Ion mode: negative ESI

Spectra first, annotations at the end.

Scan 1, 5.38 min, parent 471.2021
425.1974, 999 "C25H29O6- (loss of CH2O2)"
407.1871, 55 "C25H27O5- (loss of CH2O2 + H2O)"
397.2025, 58 "C24H29O5- (loss of C2H2O3)"
367.1380, 62
195.0671, 59 "C10H11O4-"
130.0875, 83
Scan 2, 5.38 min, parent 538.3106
470.3232, 999 "C24H44N3O6- (loss of CHNaO2)"
364.1854, 834 "C16H27N3NaO5-"
350.1696, 389 "C15H25N3NaO5-"
242.1876, 222 "C12H24N3O2-"
185.1659, 261 "C10H21N2O-"
130.0874, 507 "C6H12NO2-"
72.0453, 129 "C3H6NO-"
Scan 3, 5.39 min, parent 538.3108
538.3121, 320 "C25H45N3NaO8- precursor"
492.3058, 221 "C24H43N3NaO6- (loss of CH2O2)"
470.3236, 999 "C24H44N3O6- (loss of CHNaO2)"
364.1856, 889 "C16H27N3NaO5-"
350.1700, 442 "C15H25N3NaO5-"
308.1599, 120 "C13H23N3NaO4-"
242.1875, 113 "C12H24N3O2-"
130.0874, 266 "C6H12NO2-"
Scan 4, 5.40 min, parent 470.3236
470.3237, 999 "C24H44N3O6- precursor"
452.3139, 22 "C24H42N3O5- (loss of H2O)"
366.1344, 10
342.2033, 29 "C16H28N3O5-"
328.1878, 72 "C15H26N3O5-"
286.1770, 12 "C13H24N3O4-"
284.1983, 9 "C14H26N3O3-"
242.1873, 86 "C12H24N3O2-"
229.1554, 31 "C11H21N2O3-"
185.1657, 12 "C10H21N2O-"
138.0560, 17 "C7H8NO2-"
130.0873, 192 "C6H12NO2-"
115.0510, 8 "C4H7N2O2-"
72.0453, 11 "C3H6NO-"
Scan 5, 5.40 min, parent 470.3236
470.3241, 999 "C24H44N3O6- precursor"
452.3157, 14
342.2036, 125 "C16H28N3O5-"
328.1878, 24 "C15H26N3O5-"
298.2140, 7
286.1771, 9
242.1875, 102 "C12H24N3O2-"
229.1560, 35 "C11H21N2O3-"
200.1654, 8
185.1660, 32 "C10H21N2O-"
138.0563, 16 "C7H8NO2-"
130.0874, 226 "C6H12NO2-"
129.0661, 11 "C5H9N2O2-"
72.0453, 53 "C3H6NO-"
Scan 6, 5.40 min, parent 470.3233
470.3236, 999 "C24H44N3O6- precursor"
452.3133, 33 "C24H42N3O5- (loss of H2O)"
366.1346, 33
342.2032, 38 "C16H28N3O5-"
328.1876, 113 "C15H26N3O5-"
242.1872, 287 "C12H24N3O2-"
229.1556, 70 "C11H21N2O3-"
185.1657, 314 "C10H21N2O-"
168.0903, 27
155.0823, 30 "C7H11N2O2-"
138.0558, 33 "C7H8NO2-"
130.0872, 616 "C6H12NO2-"
73.0406, 40 "C2H5N2O-"
72.0453, 37 "C3H6NO-"
Scan 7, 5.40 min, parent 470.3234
470.3238, 999 "C24H44N3O6- precursor"
452.3134, 30 "C24H42N3O5- (loss of H2O)"
342.2030, 34 "C16H28N3O5-"
328.1879, 89 "C15H26N3O5-"
242.1875, 260 "C12H24N3O2-"
229.1558, 60 "C11H21N2O3-"
185.1659, 278 "C10H21N2O-"
168.0905, 21
155.0826, 28 "C7H11N2O2-"
138.0562, 31 "C7H8NO2-"
130.0874, 553 "C6H12NO2-"
115.0512, 22
73.0405, 36 "C2H5N2O-"
72.0452, 38 "C3H6NO-"
Scan 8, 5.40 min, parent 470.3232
470.3237, 999 "C24H44N3O6- precursor"
452.3143, 13 "C24H42N3O5- (loss of H2O)"
342.2034, 97 "C16H28N3O5-"
328.1880, 21 "C15H26N3O5-"
298.2120, 6
286.1762, 7
242.1875, 83 "C12H24N3O2-"
229.1559, 31 "C11H21N2O3-"
200.1653, 9 "C11H22NO2-"
185.1661, 24 "C10H21N2O-"
138.0561, 12 "C7H8NO2-"
130.0873, 188 "C6H12NO2-"
129.0670, 10 "C5H9N2O2-"
72.0453, 39 "C3H6NO-"
Scan 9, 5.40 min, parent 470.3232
470.3237, 999 "C24H44N3O6- precursor"
452.3136, 24 "C24H42N3O5- (loss of H2O)"
342.2029, 25 "C16H28N3O5-"
328.1878, 84 "C15H26N3O5-"
286.1769, 15 "C13H24N3O4-"
284.1988, 10 "C14H26N3O3-"
242.1875, 93 "C12H24N3O2-"
229.1555, 33 "C11H21N2O3-"
197.0931, 8
185.1659, 15 "C10H21N2O-"
138.0560, 19 "C7H8NO2-"
130.0873, 214 "C6H12NO2-"
115.0513, 9 "C4H7N2O2-"
72.0452, 10 "C3H6NO-"
Scan 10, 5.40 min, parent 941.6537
941.6537, 175 "C48H89N6O12- precursor"
533.3187, 20
472.3286, 41
471.3260, 283
470.3232, 999 "C24H44N3O6-"
Scan 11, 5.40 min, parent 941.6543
471.3275, 23
470.3236, 999 "C24H44N3O6-"
342.2012, 29
328.1875, 21
242.1875, 50 "C12H24N3O2-"
130.0873, 135 "C6H12NO2-"
Scan 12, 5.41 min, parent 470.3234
470.3238, 999 "C24H44N3O6- precursor"
452.3131, 12 "C24H42N3O5- (loss of H2O)"
342.2039, 96 "C16H28N3O5-"
328.1877, 21 "C15H26N3O5-"
286.1772, 6
242.1876, 100 "C12H24N3O2-"
229.1558, 28 "C11H21N2O3-"
200.1654, 6
185.1661, 28 "C10H21N2O-"
138.0559, 17 "C7H8NO2-"
130.0873, 214 "C6H12NO2-"
129.0669, 10 "C5H9N2O2-"
72.0453, 48 "C3H6NO-"
58.0294, 7
Scan 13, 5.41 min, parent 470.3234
470.3239, 999 "C24H44N3O6- precursor"
452.3136, 26 "C24H42N3O5- (loss of H2O)"
366.1346, 14
342.2037, 31 "C16H28N3O5-"
328.1880, 89 "C15H26N3O5-"
286.1772, 16 "C13H24N3O4-"
284.1980, 9
242.1875, 112 "C12H24N3O2-"
229.1558, 37 "C11H21N2O3-"
185.1662, 16 "C10H21N2O-"
138.0561, 21 "C7H8NO2-"
130.0874, 231 "C6H12NO2-"
115.0514, 9 "C4H7N2O2-"
72.0452, 13 "C3H6NO-"
Scan 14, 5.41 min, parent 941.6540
470.3235, 999 "C24H44N3O6-"
242.1868, 49 "C12H24N3O2-"
209.1508, 37
130.0870, 107 "C6H12NO2-"
Scan 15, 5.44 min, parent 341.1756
341.1755, 999 "C21H25O4- precursor"
323.1651, 456 "C21H23O3- (loss of H2O)"
297.1856, 207 "C20H25O2- (loss of CO2)"
281.1546, 94 "C19H21O2- (loss of C2H4O2)"
279.1755, 429 "C20H23O- (loss of CH2O3)"
253.1595, 97 "C18H21O- (loss of C3H4O3)"
195.0662, 583 "C10H11O4-"
176.0475, 94 "C10H8O3-•"
151.0764, 321 "C9H11O2-"
149.0605, 174 "C9H9O2-"
133.0658, 218 "C9H9O-"
109.0658, 320 "C7H9O-"
Scan 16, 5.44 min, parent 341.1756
341.1756, 955 "C21H25O4- precursor"
297.1858, 322 "C20H25O2- (loss of CO2)"
195.0663, 999 "C10H11O4-"
151.0764, 517 "C9H11O2-"
109.0658, 499 "C7H9O-"
Scan 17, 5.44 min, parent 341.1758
341.1759, 999 "C21H25O4- precursor"
323.1654, 262 "C21H23O3- (loss of H2O)"
313.1808, 28 "C20H25O3- (loss of CO)"
297.1859, 116 "C20H25O2- (loss of CO2)"
282.1636, 33
281.1551, 73 "C19H21O2- (loss of C2H4O2)"
279.1756, 218 "C20H23O- (loss of CH2O3)"
255.1763, 41 "C18H23O- (loss of C3H2O3)"
253.1598, 41 "C18H21O- (loss of C3H4O3)"
195.0664, 345 "C10H11O4-"
151.0765, 160 "C9H11O2-"
149.0609, 31 "C9H9O2-"
133.0659, 38 "C9H9O-"
109.0659, 80 "C7H9O-"
Scan 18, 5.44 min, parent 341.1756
341.1760, 999 "C21H25O4- precursor"
323.1654, 296 "C21H23O3- (loss of H2O)"
297.1854, 134 "C20H25O2- (loss of CO2)"
282.1624, 36
281.1549, 87 "C19H21O2- (loss of C2H4O2)"
279.1755, 258 "C20H23O- (loss of CH2O3)"
255.1753, 49 "C18H23O- (loss of C3H2O3)"
253.1603, 50 "C18H21O- (loss of C3H4O3)"
195.0663, 387 "C10H11O4-"
151.0765, 173 "C9H11O2-"
133.0658, 54 "C9H9O-"
109.0659, 106 "C7H9O-"
Scan 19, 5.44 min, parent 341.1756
341.1756, 999 "C21H25O4- precursor"
323.1654, 77 "C21H23O3- (loss of H2O)"
297.1858, 186 "C20H25O2- (loss of CO2)"
282.1624, 93 "C19H22O2-•"
279.1753, 130 "C20H23O- (loss of CH2O3)"
195.0664, 541 "C10H11O4-"
151.0765, 228 "C9H11O2-"
109.0660, 115 "C7H9O-"
Scan 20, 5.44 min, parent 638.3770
592.3719, 999 "C30H50N5O7- (loss of CH2O2)"
467.3241, 54 "C24H43N4O5-"
327.2034, 111
88.0402, 42 "C3H6NO2-"

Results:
1 (471.2021): Ion formula C26H31O8-; adduct and structure open.
2 (538.3106): Ion formula C25H45N3NaO8-; adduct and structure open. This ion alone may not settle the call. Estimated probability 0.95.
3 (538.3108): Ion formula C25H45N3NaO8-; adduct and structure open. This ion alone may not settle the call. Estimated probability 0.95.
4 (470.3236): Ion formula C24H44N3O6-; adduct and structure open. Estimated probability 0.99.
5 (470.3236): Ion formula C24H44N3O6-; adduct and structure open.
6 (470.3233): Ion formula C24H44N3O6-; adduct and structure open.
7 (470.3234): Ion formula C24H44N3O6-; adduct and structure open. Estimated probability 0.99.
8 (470.3232): Ion formula C24H44N3O6-; adduct and structure open. Estimated probability 0.99.
9 (470.3232): Ion formula C24H44N3O6-; adduct and structure open.
10 (941.6537): Ion formula C48H89N6O12-; adduct and structure open. This ion alone may not settle the call. Estimated probability 0.93.
11 (941.6543): Ion formula C48H89N6O12-; adduct and structure open. This ion alone may not settle the call. Estimated probability 0.94.
12 (470.3234): Ion formula C24H44N3O6-; adduct and structure open.
13 (470.3234): Ion formula C24H44N3O6-; adduct and structure open. Estimated probability 0.99.
14 (941.6540): Ion formula C48H89N6O12-; adduct and structure open. This ion alone may not settle the call. Estimated probability 0.91.
15 (341.1756): Ion formula C21H25O4-; adduct and structure open.
16 (341.1756): Likely formula C21H26O4 ([M-H]-, ion C21H25O4-).
Chance of each structure: CC12CC(=O)C3C(CCC4=CC(=O)CCC43C)C1CCC2=CC(=O)O as [M-H]- 28%; Exemestane, C=C1CC2C(CCC3(C)C(=O)CCC23)C2(C)C=CC(=O)C=C12 as [M+HCOO]- 4%; other 68%
17 (341.1758): Ion formula C21H25O4-; adduct and structure open. Estimated probability 1.00.
18 (341.1756): Ion formula C21H25O4-; adduct and structure open. Estimated probability 1.00.
19 (341.1756): Ion formula C21H25O4-; adduct and structure open. Estimated probability 1.00.
20 (638.3770): Ion formula C31H52N5O9-; adduct and structure open. Estimated probability 0.99.
